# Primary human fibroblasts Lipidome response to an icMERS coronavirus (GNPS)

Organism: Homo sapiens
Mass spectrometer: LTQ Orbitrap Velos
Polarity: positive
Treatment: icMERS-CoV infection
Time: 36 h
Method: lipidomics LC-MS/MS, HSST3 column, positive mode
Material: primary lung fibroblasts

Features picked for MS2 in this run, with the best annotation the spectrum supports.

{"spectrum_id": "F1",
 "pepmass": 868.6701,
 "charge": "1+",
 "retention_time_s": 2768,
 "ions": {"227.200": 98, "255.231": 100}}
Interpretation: Likely formula C46H90O13 ([M+NH4]+, ion C46H94NO13+). Likely class: Glycerolipids.
Possible structures for C46H90O13 [M+NH4]+ (probability): CCCCCCCCCCCCCC(=O)OCCOCCOCCOCCOCCOCCOCCOCCOCCOCCOC(=O)CCCCCCCCCCC (in silico) (22%) | other (78%)

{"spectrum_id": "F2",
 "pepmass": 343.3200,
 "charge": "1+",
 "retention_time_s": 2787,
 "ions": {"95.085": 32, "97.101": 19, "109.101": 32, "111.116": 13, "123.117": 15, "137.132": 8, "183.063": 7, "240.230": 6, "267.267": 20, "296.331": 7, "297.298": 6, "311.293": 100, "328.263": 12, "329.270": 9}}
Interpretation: Likely formula C21H42O3 ([M+H]+, ion C21H43O3+).

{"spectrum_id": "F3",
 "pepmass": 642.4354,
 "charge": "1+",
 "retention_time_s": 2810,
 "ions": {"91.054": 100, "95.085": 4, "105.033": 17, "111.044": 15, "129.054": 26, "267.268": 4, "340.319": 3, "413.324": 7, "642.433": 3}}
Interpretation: Fragment formulas: 129.054 C6H9O3+, 91.054 C7H7+. Likely formula C38H56O7 ([M+NH4]+, ion C38H60NO7+).
Possible structures for C38H56O7 [M+NH4]+ (probability): CCCCCCCCCCCCCCCCCC(=O)OCC(O)C1OC(c2ccccc2)OC2COC(c3ccccc3)OC21 (6%) | CC(C)CCCCCCCCCCCCCCC(=O)OCC(O)C1OC(c2ccccc2)OC2COC(c3ccccc3)OC21 (4%) | other (90%)

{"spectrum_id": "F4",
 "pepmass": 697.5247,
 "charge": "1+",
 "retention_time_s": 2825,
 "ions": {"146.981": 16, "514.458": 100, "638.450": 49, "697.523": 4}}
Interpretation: [M+Na]+ of SM 32:1;O2, C37H75N2O6P.

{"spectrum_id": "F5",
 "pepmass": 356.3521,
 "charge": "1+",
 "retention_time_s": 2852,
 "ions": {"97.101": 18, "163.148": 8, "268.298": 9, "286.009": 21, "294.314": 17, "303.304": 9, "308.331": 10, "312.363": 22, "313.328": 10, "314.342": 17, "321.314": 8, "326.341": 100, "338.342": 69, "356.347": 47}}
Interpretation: Peaks explained: 338.342 C22H44NO+, 326.341 C21H44NO+, 314.342 C20H44NO+, 312.363 C21H46N+, 294.314 C20H40N+, 97.101 C7H13+. Likely formula C22H45NO2 ([M+H]+, ion C22H46NO2+).

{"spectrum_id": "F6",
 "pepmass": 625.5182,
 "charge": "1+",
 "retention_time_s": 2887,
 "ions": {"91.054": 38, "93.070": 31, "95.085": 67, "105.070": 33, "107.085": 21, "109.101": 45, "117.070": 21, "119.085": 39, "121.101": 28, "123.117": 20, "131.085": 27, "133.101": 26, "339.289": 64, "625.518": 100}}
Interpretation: Assigned ions: 339.289 C21H39O3+, 119.085 C9H11+, 109.101 C8H13+, 95.085 C7H11+. The ion is C41H69O4+. Likely class: Glycerolipids.

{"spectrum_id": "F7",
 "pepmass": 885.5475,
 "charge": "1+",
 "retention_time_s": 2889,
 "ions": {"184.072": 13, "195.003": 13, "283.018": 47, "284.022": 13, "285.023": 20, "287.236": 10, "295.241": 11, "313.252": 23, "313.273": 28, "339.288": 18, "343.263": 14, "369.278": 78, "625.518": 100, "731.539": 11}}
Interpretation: Likely formula C47H81O13P ([M+H]+, ion C47H82O13P+). Likely class: Glycerophospholipids.

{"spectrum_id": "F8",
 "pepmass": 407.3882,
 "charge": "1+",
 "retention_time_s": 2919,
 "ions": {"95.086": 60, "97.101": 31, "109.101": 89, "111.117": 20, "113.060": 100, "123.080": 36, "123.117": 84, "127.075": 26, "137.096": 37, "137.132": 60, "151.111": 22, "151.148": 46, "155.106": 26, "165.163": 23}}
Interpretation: The ion is C27H51O2+.

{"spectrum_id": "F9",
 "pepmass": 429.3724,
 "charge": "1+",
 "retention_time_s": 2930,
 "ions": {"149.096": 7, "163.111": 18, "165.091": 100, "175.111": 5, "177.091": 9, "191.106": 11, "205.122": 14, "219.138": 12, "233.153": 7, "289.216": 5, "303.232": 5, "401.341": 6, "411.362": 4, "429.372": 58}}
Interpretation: Peaks explained: 219.138 C14H19O2+, 205.122 C13H17O2+, 165.091 C10H13O2+, 163.111 C11H15O+. The ion is C29H49O2+. Likely class: Prenol lipids.

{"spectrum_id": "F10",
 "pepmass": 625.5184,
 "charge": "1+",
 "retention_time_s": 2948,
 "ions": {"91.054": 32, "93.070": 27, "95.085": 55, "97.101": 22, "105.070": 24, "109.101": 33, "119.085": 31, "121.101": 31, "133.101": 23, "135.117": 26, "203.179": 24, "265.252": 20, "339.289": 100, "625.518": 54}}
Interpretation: Main product ions: 339.289 C21H39O3+, 95.085 C7H11+. The ion is C41H69O4+. Likely class: Glycerolipids.

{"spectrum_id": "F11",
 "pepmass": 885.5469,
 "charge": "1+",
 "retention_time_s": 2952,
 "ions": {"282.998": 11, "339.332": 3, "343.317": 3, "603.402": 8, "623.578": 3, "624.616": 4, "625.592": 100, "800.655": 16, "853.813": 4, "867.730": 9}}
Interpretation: [M+H]+ of PI 38:5, C47H81O13P. Another ion of the same compound would help confirm this.

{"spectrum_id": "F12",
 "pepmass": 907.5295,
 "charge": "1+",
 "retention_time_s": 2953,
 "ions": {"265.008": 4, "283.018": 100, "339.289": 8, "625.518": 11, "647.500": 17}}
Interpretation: Likely formula C47H81O13P ([M+Na]+, ion C47H81NaO13P+). Likely class: Glycerophospholipids.

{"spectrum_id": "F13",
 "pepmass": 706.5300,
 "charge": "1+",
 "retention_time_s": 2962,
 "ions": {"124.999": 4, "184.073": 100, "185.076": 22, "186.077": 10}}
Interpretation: Likely formula C38H76NO8P ([M+H]+, ion C38H77NO8P+). Likely class: Glycerophospholipids.

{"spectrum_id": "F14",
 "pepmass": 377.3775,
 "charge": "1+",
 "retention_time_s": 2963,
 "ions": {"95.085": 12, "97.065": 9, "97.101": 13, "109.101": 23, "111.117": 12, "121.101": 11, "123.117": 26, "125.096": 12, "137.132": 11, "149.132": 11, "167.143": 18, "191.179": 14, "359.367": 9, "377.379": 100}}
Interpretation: Peaks explained: 167.143 C11H19O+, 123.117 C9H15+, 109.101 C8H13+. Best ion formula, uncertain: C26H49O+.

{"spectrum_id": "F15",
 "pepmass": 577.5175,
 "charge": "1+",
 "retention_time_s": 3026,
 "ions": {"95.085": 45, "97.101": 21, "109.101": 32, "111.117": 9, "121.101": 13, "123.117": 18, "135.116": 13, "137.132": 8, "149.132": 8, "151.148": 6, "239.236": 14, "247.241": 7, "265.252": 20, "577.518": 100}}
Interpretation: The ion is C37H69O4+. Likely class: Glycerolipids.

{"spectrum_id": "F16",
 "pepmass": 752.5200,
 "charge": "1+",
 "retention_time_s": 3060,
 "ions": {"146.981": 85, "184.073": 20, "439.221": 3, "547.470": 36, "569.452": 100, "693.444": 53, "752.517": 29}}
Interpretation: Likely formula C40H76NO8P ([M+Na]+, ion C40H76NNaO8P+). Likely class: Glycerophospholipids.

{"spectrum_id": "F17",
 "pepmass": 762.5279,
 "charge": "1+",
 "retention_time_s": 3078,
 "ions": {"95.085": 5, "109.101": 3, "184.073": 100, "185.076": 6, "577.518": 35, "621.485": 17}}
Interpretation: Fragments are those of a phosphatidylserine. Mass fits PS 34:1, C40H76NO10P, as [M+H]+.

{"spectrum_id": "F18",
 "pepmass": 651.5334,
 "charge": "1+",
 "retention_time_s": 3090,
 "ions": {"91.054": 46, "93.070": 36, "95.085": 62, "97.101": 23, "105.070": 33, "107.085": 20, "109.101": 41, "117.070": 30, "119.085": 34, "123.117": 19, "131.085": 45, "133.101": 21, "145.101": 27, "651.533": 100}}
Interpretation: Likely formula C43H72O5 ([M+H-H2O]+, ion C43H71O4+). Likely class: Glycerolipids.

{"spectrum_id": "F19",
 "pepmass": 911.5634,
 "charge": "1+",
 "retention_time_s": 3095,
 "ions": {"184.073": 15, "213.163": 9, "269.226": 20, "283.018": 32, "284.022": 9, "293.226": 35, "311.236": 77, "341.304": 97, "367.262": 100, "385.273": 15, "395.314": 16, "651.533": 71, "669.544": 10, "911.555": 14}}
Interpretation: Likely formula C49H83O13P ([M+H]+, ion C49H84O13P+). Likely class: Glycerophospholipids.

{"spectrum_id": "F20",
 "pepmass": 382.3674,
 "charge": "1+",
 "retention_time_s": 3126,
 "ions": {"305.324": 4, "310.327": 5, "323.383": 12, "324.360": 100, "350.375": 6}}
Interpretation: The ion is C24H48NO2+.
